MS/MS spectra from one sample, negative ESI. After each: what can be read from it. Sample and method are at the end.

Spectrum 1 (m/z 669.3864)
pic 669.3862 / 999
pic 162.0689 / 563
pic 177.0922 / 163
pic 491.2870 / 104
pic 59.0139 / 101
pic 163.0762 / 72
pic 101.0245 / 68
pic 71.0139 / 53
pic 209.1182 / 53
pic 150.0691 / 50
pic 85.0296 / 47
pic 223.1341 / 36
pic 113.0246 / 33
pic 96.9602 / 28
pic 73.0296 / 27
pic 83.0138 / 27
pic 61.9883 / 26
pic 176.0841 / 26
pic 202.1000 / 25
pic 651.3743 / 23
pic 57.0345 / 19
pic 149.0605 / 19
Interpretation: Tentative composition C35H57O12-. (p = 0.60). CE 27.5.
Annotated peaks: 59.0139 C2H3O2-; 71.0139 C3H3O2-; 73.0296 C3H5O2-; 83.0138 C4H3O2-; 85.0296 C4H5O2-; 101.0245 C4H5O3-; 113.0246 C5H5O3-; 162.0689 C10H10O2-•; 163.0762 C10H11O2-; 177.0922 C11H13O2-; 209.1182 C12H17O3-; 223.1341 C13H19O3-; 491.2870 C24H43O10-; 651.3743 C35H55O11- (H2O lost); 669.3862 C35H57O12- (precursor)

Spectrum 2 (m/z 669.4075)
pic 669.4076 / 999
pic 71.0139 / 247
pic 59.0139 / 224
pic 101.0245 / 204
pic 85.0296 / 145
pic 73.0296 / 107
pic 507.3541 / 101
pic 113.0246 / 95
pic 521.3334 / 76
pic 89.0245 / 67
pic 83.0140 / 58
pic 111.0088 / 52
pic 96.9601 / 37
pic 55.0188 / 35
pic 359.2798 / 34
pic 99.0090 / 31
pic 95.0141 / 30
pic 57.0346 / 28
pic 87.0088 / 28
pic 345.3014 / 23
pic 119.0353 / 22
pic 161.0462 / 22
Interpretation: Composition C32H61O14-; not identified further. (p = 0.97). CE 27.5.
Annotated peaks: 55.0188 C3H3O-; 57.0346 C3H5O-; 59.0139 C2H3O2-; 71.0139 C3H3O2-; 73.0296 C3H5O2-; 83.0140 C4H3O2-; 85.0296 C4H5O2-; 87.0088 C3H3O3-; 89.0245 C3H5O3-; 95.0141 C5H3O2-; 99.0090 C4H3O3-; 101.0245 C4H5O3-; 111.0088 C5H3O3-; 113.0246 C5H5O3-; 119.0353 C4H7O4-; 161.0462 C6H9O5-; 345.3014 C20H41O4-; 359.2798 C20H39O5-; 507.3541 C26H51O9-; 521.3334 C26H49O10-; 669.4076 C32H61O14- (precursor)

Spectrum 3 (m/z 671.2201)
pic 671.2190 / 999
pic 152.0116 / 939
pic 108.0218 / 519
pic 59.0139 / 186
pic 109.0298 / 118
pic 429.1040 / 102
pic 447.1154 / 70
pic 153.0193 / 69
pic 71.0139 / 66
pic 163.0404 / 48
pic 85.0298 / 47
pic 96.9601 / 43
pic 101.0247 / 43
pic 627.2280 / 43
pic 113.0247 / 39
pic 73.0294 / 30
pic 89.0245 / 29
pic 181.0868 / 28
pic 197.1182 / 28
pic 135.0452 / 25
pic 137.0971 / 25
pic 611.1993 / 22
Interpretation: C30H39O17- fits the precursor and fragments; [M-H]- of C30H40O17. Structure not assigned. CE 27.5.
Annotated peaks: 59.0139 C2H3O2-; 71.0139 C3H3O2-; 85.0298 C4H5O2-; 101.0247 C4H5O3-; 108.0218 C6H4O2-•; 109.0298 C6H5O2-; 113.0247 C5H5O3-; 152.0116 C7H4O4-•; 153.0193 C7H5O4-; 163.0404 C9H7O3-; 429.1040 C18H21O12-; 447.1154 C18H23O13-; 671.2190 C30H39O17- (precursor)

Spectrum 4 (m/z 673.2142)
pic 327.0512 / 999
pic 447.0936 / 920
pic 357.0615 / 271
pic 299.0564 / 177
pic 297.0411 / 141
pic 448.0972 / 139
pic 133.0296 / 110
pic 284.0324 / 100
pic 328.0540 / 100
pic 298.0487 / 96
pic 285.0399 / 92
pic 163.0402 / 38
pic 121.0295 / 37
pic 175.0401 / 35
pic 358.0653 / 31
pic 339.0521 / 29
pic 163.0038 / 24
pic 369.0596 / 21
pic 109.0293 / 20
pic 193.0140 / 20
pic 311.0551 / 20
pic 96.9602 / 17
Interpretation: Composition C33H37O15-; not identified further. (p = 0.93). CE 27.5.
Annotated peaks: 133.0296 C8H5O2-; 284.0324 C15H8O6-•; 285.0399 C15H9O6-; 297.0411 C16H9O6-; 299.0564 C16H11O6-; 327.0512 C17H11O7-; 357.0615 C18H13O8-; 447.0936 C21H19O11-

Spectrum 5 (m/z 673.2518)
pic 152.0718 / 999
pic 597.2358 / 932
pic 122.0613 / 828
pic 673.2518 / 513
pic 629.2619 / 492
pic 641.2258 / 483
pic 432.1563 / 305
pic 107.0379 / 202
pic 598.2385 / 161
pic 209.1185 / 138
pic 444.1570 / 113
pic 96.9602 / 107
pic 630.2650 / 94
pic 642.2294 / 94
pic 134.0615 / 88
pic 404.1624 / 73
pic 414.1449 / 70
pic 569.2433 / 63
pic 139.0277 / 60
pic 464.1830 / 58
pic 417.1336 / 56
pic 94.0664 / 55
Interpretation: C35H37N4O10-; most likely C35H38N4O10 as [M-H]-. No structure assigned. Class: Tetrapyrroles and derivatives. (p = 0.99). CE 27.5.
Annotated peaks: 94.0664 C6H8N-; 107.0379 C6H5NO-•; 122.0613 C7H8NO-; 134.0615 C8H8NO-; 152.0718 C8H10NO2-; 209.1185 C12H17O3-; 404.1624 C23H22N3O4-; 432.1563 C24H22N3O5-; 444.1570 C25H22N3O5-; 464.1830 C25H26N3O6-; 597.2358 C33H33N4O7- (C2H4O3 lost); 629.2619 C34H37N4O8- (CO2 lost); 641.2258 C34H33N4O9- (CH4O lost); 673.2518 C35H37N4O10- (precursor)

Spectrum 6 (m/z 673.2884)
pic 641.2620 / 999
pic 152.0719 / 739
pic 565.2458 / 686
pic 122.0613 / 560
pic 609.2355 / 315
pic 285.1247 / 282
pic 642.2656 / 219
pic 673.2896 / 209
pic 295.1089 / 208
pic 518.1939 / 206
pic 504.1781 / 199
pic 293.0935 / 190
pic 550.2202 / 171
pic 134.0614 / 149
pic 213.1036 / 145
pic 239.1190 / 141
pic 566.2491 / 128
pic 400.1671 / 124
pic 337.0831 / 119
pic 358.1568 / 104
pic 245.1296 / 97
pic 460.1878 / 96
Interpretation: C36H41N4O9-; most likely C36H42N4O9 as [M-H]-. No structure assigned. Class: Tetrapyrroles and derivatives. (p = 1.00). CE 27.5.
Annotated peaks: 122.0613 C7H8NO-; 134.0614 C8H8NO-; 152.0719 C8H10NO2-; 213.1036 C13H13N2O-; 239.1190 C15H15N2O-; 245.1296 C14H17N2O2-; 285.1247 C16H17N2O3-; 293.0935 C17H13N2O3-; 295.1089 C17H15N2O3-; 337.0831 C18H13N2O5-; 358.1568 C22H20N3O2-; 400.1671 C24H22N3O3-; 460.1878 C26H26N3O5-; 504.1781 C27H26N3O7-; 518.1939 C28H28N3O7-; 550.2202 C29H32N3O8-; 609.2355 C34H33N4O7- (C2H8O2 lost); 641.2620 C35H37N4O8- (CH4O lost); 673.2896 C36H41N4O9- (precursor)

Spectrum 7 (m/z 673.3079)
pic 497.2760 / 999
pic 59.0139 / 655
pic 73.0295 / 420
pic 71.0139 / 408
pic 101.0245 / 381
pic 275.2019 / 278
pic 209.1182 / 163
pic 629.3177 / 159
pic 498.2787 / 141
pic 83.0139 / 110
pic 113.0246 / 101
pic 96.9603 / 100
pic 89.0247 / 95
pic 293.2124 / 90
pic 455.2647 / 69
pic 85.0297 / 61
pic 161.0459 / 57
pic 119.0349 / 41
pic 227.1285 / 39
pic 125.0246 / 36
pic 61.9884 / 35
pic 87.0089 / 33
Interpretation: Tentative composition C32H49O15-. (p = 0.77). CE 27.5.
Annotated peaks: 59.0139 C2H3O2-; 71.0139 C3H3O2-; 73.0295 C3H5O2-; 83.0139 C4H3O2-; 85.0297 C4H5O2-; 89.0247 C3H5O3-; 101.0245 C4H5O3-; 113.0246 C5H5O3-; 119.0349 C4H7O4-; 161.0459 C6H9O5-; 209.1182 C12H17O3-; 275.2019 C18H27O2-; 293.2124 C18H29O3-; 455.2647 C24H39O8-; 497.2760 C26H41O9-; 629.3177 C31H49O13- (CO2 lost)

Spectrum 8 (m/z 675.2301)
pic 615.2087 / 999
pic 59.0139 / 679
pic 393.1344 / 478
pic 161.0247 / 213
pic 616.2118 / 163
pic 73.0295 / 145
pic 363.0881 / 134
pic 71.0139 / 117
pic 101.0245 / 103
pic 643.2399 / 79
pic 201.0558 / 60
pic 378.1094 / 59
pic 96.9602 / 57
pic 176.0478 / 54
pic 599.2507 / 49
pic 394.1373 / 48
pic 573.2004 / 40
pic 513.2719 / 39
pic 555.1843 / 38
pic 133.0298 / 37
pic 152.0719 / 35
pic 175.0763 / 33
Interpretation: Composition C33H39O15-; not identified further. (p = 0.99). CE 27.5.
Annotated peaks: 59.0139 C2H3O2-; 71.0139 C3H3O2-; 73.0295 C3H5O2-; 101.0245 C4H5O3-; 161.0247 C9H5O3-; 201.0558 C12H9O3-; 363.0881 C21H15O6-; 393.1344 C23H21O6-; 615.2087 C31H35O13- (C2H4O2 lost)

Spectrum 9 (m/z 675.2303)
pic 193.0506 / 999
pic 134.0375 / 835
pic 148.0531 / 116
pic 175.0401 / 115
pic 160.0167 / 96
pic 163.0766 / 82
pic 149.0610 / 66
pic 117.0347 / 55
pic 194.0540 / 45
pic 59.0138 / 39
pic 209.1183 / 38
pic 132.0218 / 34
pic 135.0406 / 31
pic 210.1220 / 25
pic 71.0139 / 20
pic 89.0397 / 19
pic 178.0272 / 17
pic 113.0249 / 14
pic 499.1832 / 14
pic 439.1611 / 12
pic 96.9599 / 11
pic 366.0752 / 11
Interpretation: Tentative composition C33H39O15-. (p = 0.89). CE 27.5.
Annotated peaks: 117.0347 C8H5O-; 134.0375 C8H6O2-•; 148.0531 C9H8O2-•; 149.0610 C9H9O2-; 163.0766 C10H11O2-; 175.0401 C10H7O3-; 193.0506 C10H9O4-

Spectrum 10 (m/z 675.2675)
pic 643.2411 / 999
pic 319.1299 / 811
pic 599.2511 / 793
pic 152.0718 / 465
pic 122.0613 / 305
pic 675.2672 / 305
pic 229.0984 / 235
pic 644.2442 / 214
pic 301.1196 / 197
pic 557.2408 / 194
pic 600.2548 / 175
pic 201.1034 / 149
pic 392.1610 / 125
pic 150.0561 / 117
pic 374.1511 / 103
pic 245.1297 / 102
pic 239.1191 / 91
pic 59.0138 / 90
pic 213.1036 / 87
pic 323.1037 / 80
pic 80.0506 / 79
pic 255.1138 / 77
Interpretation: C35H39N4O10-; most likely C35H40N4O10 as [M-H]-. No structure assigned. Class: Tetrapyrroles and derivatives. (p = 0.98). CE 27.5.
Annotated peaks: 59.0138 C2H3O2-; 80.0506 C5H6N-; 122.0613 C7H8NO-; 150.0561 C8H8NO2-; 152.0718 C8H10NO2-; 201.1034 C12H13N2O-; 213.1036 C13H13N2O-; 229.0984 C13H13N2O2-; 239.1191 C15H15N2O-; 245.1297 C14H17N2O2-; 255.1138 C15H15N2O2-; 301.1196 C16H17N2O4-; 319.1299 C16H19N2O5-; 323.1037 C18H15N2O4-; 374.1511 C22H20N3O3-; 392.1610 C22H22N3O4-; 599.2511 C33H35N4O7- (C2H4O3 lost); 643.2411 C34H35N4O9- (CH4O lost); 675.2672 C35H39N4O10- (precursor)
Possible structures for C35H40N4O10 [M-H]- (probability): Ep-PxB-3, COC(=O)C1C(=O)c2c([nH]c(Cc3[nH]c(C=O)c(C)c3CCO)c2C)C1c1[nH]c(C=C2NC(=O)C(C(O)CO)=C2C)c(C)c1CCC(=O)O (in silico), p=0.18; none of these, p=0.82

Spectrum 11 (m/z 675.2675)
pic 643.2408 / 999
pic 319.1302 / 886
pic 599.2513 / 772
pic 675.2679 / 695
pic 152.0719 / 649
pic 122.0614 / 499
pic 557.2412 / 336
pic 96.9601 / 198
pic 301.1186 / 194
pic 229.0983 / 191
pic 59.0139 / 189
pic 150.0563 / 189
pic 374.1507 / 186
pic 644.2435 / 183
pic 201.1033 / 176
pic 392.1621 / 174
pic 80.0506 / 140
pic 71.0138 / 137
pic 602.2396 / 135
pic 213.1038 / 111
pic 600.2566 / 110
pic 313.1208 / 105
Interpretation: C35H39N4O10-; most likely C35H40N4O10 as [M-H]-. No structure assigned. Class: Tetrapyrroles and derivatives. (p = 0.98). CE 27.5.
Annotated peaks: 59.0139 C2H3O2-; 71.0138 C3H3O2-; 80.0506 C5H6N-; 122.0614 C7H8NO-; 150.0563 C8H8NO2-; 152.0719 C8H10NO2-; 201.1033 C12H13N2O-; 213.1038 C13H13N2O-; 229.0983 C13H13N2O2-; 319.1302 C16H19N2O5-; 374.1507 C22H20N3O3-; 392.1621 C22H22N3O4-; 599.2513 C33H35N4O7- (C2H4O3 lost); 602.2396 C34H36NO9- (CH3N3O lost); 643.2408 C34H35N4O9- (CH4O lost); 675.2679 C35H39N4O10- (precursor)
Possible structures for C35H40N4O10 [M-H]- (probability): Ep-PxB-3, COC(=O)C1C(=O)c2c([nH]c(Cc3[nH]c(C=O)c(C)c3CCO)c2C)C1c1[nH]c(C=C2NC(=O)C(C(O)CO)=C2C)c(C)c1CCC(=O)O (in silico), p=0.18; none of these, p=0.82

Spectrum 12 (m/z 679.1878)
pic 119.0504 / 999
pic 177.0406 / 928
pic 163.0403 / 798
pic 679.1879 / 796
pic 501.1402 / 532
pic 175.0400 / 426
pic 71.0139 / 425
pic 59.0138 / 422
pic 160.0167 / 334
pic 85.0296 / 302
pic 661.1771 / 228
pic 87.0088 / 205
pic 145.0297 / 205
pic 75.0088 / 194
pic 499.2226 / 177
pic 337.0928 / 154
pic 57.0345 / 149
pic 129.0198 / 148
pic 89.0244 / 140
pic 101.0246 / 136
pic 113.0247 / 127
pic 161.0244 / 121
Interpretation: Composition C31H35O17-; not identified further. (p = 1.00). CE 27.5.
Annotated peaks: 57.0345 C3H5O-; 59.0138 C2H3O2-; 71.0139 C3H3O2-; 75.0088 C2H3O3-; 85.0296 C4H5O2-; 87.0088 C3H3O3-; 89.0244 C3H5O3-; 101.0246 C4H5O3-; 113.0247 C5H5O3-; 119.0504 C8H7O-; 129.0198 C5H5O4-; 145.0297 C9H5O2-; 161.0244 C9H5O3-; 163.0403 C9H7O3-; 175.0400 C10H7O3-; 177.0406 C6H9O6-; 337.0928 C16H17O8-; 501.1402 C25H25O11-; 661.1771 C31H33O16- (H2O lost); 679.1879 C31H35O17- (precursor)

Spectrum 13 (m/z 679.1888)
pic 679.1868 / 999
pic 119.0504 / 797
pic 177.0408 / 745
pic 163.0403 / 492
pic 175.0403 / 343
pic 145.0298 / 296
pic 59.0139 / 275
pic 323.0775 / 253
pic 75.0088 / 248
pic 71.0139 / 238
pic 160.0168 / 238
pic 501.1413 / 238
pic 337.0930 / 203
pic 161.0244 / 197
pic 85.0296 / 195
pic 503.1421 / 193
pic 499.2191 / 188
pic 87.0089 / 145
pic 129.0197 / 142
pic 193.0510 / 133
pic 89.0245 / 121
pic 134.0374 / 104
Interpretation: C31H35O17-; most likely C31H36O17 as [M-H]-. No structure assigned. (p = 0.99). CE 27.5.
Annotated peaks: 59.0139 C2H3O2-; 71.0139 C3H3O2-; 75.0088 C2H3O3-; 85.0296 C4H5O2-; 87.0089 C3H3O3-; 89.0245 C3H5O3-; 119.0504 C8H7O-; 129.0197 C5H5O4-; 134.0374 C8H6O2-•; 145.0298 C9H5O2-; 161.0244 C9H5O3-; 163.0403 C9H7O3-; 175.0403 C10H7O3-; 177.0408 C6H9O6-; 193.0510 C10H9O4-; 323.0775 C15H15O8-; 337.0930 C16H17O8-; 501.1413 C25H25O11-; 503.1421 C21H27O14-; 679.1868 C31H35O17- (precursor)

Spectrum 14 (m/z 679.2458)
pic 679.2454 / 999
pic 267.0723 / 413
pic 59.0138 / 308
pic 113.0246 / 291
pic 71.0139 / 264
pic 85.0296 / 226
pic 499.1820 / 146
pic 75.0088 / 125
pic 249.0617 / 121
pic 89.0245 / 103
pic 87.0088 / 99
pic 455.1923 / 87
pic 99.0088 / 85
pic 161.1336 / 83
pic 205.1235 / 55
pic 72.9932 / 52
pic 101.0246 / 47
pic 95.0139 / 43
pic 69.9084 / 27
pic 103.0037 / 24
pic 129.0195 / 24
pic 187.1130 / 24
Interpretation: Composition C29H43O18-; not identified further. (p = 0.96). CE 27.5.
Annotated peaks: 59.0138 C2H3O2-; 71.0139 C3H3O2-; 72.9932 C2HO3-; 75.0088 C2H3O3-; 85.0296 C4H5O2-; 87.0088 C3H3O3-; 89.0245 C3H5O3-; 95.0139 C5H3O2-; 99.0088 C4H3O3-; 101.0246 C4H5O3-; 103.0037 C3H3O4-; 113.0246 C5H5O3-; 129.0195 C5H5O4-; 161.1336 C12H17-; 187.1130 C13H15O-; 205.1235 C13H17O2-; 249.0617 C9H13O8-; 267.0723 C9H15O9-; 455.1923 C22H31O10-; 499.1820 C23H31O12-; 679.2454 C29H43O18- (precursor)

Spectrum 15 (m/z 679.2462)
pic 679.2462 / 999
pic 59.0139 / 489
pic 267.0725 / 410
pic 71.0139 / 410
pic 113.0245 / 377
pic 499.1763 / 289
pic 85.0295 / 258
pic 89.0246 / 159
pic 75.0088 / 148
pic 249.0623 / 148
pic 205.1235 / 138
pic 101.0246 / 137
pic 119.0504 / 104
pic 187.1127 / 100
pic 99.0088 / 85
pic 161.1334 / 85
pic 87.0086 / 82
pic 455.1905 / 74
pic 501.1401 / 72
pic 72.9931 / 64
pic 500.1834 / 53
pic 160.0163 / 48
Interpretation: C29H43O18-; most likely C29H44O18 as [M-H]-. No structure assigned. (p = 0.94). CE 27.5.
Annotated peaks: 59.0139 C2H3O2-; 71.0139 C3H3O2-; 72.9931 C2HO3-; 75.0088 C2H3O3-; 85.0295 C4H5O2-; 87.0086 C3H3O3-; 89.0246 C3H5O3-; 99.0088 C4H3O3-; 101.0246 C4H5O3-; 113.0245 C5H5O3-; 119.0504 C8H7O-; 161.1334 C12H17-; 187.1127 C13H15O-; 205.1235 C13H17O2-; 249.0623 C9H13O8-; 267.0725 C9H15O9-; 679.2462 C29H43O18- (precursor)

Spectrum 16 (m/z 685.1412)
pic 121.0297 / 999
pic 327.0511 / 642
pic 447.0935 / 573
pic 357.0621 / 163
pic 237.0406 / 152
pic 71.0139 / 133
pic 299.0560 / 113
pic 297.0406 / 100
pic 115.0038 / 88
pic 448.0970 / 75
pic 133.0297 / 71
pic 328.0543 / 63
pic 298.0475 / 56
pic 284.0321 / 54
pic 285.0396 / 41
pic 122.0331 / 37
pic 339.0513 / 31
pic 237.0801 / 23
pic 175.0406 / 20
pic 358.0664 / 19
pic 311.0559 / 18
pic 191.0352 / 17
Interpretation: Composition C32H29O17-; not identified further. (p = 0.91). CE 27.5.
Annotated peaks: 71.0139 C3H3O2-; 115.0038 C4H3O4-; 121.0297 C7H5O2-; 133.0297 C8H5O2-; 237.0406 C11H9O6-; 297.0406 C16H9O6-; 299.0560 C16H11O6-; 327.0511 C17H11O7-; 357.0621 C18H13O8-; 447.0935 C21H19O11-

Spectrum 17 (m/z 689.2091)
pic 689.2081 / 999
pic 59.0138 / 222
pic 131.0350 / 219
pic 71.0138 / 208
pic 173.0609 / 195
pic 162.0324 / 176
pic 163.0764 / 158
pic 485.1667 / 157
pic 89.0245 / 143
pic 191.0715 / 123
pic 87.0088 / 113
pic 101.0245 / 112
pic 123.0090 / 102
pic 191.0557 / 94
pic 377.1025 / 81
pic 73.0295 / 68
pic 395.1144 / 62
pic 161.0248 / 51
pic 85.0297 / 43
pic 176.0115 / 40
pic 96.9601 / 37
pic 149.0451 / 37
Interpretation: Tentative composition C33H37O16-. (p = 0.66). CE 27.5.
Annotated peaks: 59.0138 C2H3O2-; 71.0138 C3H3O2-; 73.0295 C3H5O2-; 85.0297 C4H5O2-; 87.0088 C3H3O3-; 89.0245 C3H5O3-; 101.0245 C4H5O3-; 131.0350 C5H7O4-; 149.0451 C5H9O5-; 161.0248 C9H5O3-; 162.0324 C9H6O3-•; 163.0764 C10H11O2-; 173.0609 C11H9O2-; 191.0557 C7H11O6-; 191.0715 C11H11O3-; 377.1025 C22H17O6-; 395.1144 C22H19O7-; 485.1667 C22H29O12-; 689.2081 C33H37O16- (precursor)

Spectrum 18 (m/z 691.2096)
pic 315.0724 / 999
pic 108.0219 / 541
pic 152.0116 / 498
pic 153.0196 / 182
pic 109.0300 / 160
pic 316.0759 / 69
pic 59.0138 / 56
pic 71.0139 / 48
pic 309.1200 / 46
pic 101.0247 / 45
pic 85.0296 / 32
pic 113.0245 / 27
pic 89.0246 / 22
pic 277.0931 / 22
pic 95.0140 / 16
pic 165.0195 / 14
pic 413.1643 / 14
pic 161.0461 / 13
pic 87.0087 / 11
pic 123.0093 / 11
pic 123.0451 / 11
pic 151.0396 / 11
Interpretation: Tentative composition C29H39O19-. (p = 0.51). CE 27.5.
Annotated peaks: 59.0138 C2H3O2-; 71.0139 C3H3O2-; 101.0247 C4H5O3-; 108.0219 C6H4O2-•; 109.0300 C6H5O2-; 152.0116 C7H4O4-•; 153.0196 C7H5O4-; 309.1200 C12H21O9-; 315.0724 C13H15O9-

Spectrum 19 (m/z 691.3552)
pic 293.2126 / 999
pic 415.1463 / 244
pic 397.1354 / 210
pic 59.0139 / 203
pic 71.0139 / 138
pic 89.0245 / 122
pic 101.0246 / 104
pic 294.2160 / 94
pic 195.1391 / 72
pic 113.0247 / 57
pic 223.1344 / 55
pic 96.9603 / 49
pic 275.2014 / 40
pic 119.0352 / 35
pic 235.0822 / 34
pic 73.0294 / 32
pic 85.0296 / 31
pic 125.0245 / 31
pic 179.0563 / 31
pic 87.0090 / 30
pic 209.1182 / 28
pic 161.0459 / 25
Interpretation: Tentative composition C33H55O15-. (p = 0.80). CE 27.5.
Annotated peaks: 59.0139 C2H3O2-; 71.0139 C3H3O2-; 89.0245 C3H5O3-; 101.0246 C4H5O3-; 113.0247 C5H5O3-; 195.1391 C12H19O2-; 223.1344 C13H19O3-; 275.2014 C18H27O2-; 293.2126 C18H29O3-; 397.1354 C15H25O12-; 415.1463 C15H27O13-

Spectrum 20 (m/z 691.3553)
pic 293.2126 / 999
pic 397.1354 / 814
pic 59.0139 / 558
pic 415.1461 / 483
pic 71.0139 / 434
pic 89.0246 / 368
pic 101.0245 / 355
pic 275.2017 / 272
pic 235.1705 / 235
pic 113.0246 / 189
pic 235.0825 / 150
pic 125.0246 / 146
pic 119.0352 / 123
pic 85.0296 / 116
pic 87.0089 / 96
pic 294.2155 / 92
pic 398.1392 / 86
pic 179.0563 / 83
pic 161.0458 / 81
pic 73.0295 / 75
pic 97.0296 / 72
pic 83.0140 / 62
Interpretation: Tentative composition C33H55O15-. (p = 0.80). CE 27.5.
Annotated peaks: 59.0139 C2H3O2-; 71.0139 C3H3O2-; 73.0295 C3H5O2-; 83.0140 C4H3O2-; 85.0296 C4H5O2-; 87.0089 C3H3O3-; 89.0246 C3H5O3-; 97.0296 C5H5O2-; 101.0245 C4H5O3-; 113.0246 C5H5O3-; 119.0352 C4H7O4-; 125.0246 C6H5O3-; 161.0458 C6H9O5-; 179.0563 C6H11O6-; 235.0825 C9H15O7-; 235.1705 C15H23O2-; 275.2017 C18H27O2-; 293.2126 C18H29O3-; 397.1354 C15H25O12-; 415.1461 C15H27O13-

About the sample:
Study organism: Amorpha fruticosa
Mass spectrometer: Q Exactive
Dataset: Reference metabolome of Amorpha fruticosa, several tissues, redundant spectra removed
